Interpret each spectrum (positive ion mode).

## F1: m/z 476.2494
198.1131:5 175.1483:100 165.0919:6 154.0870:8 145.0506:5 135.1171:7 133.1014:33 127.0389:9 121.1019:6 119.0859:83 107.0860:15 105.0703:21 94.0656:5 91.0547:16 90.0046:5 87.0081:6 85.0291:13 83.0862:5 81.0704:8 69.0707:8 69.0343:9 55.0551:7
Ion C22H38NO10+, likely [M+NH4]+ of C22H34O10; structure open. CE 27.5.
Peaks: 198.1131 = C10H16NO3+; 175.1483 = C13H19+; 165.0919 = C10H13O2+; 154.0870 = C8H12NO2+; 145.0506 = C6H9O4+; 135.1171 = C10H15+; 133.1014 = C10H13+; 127.0389 = C6H7O3+; 121.1019 = C9H13+; 119.0859 = C9H11+; 107.0860 = C8H11+; 105.0703 = C8H9+; 91.0547 = C7H7+; 87.0081 = C3H3O3+; 85.0291 = C4H5O2+; 83.0862 = C6H11+; 81.0704 = C6H9+; 69.0707 = C5H9+; 69.0343 = C4H5O+; 55.0551 = C4H7+

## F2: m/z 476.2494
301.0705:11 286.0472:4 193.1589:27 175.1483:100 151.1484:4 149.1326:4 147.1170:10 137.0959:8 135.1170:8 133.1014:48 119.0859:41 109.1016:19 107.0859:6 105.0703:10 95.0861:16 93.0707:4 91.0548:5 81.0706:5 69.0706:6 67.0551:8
Ion C22H38NO10+, likely [M+NH4]+ of C22H34O10; structure open. CE 27.5.
Peaks: 193.1589 = C13H21O+; 175.1483 = C13H19+; 147.1170 = C11H15+; 137.0959 = C9H13O+; 135.1170 = C10H15+; 133.1014 = C10H13+; 119.0859 = C9H11+; 109.1016 = C8H13+; 107.0859 = C8H11+; 105.0703 = C8H9+; 95.0861 = C7H11+; 91.0548 = C7H7+; 81.0706 = C6H9+; 69.0706 = C5H9+; 67.0551 = C5H7+

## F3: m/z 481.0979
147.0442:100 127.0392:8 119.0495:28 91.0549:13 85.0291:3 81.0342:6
Tentative composition C21H21O13+. CE 27.5.
Peaks: 147.0442 = C9H7O2+; 127.0392 = C6H7O3+; 119.0495 = C8H7O+; 91.0549 = C7H7+; 81.0342 = C5H5O+

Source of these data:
Study organism: Perilla frutescens
Instrument: Q Exactive
Data set: Reference metabolome of Perilla frutescens, several tissues, redundant spectra removed
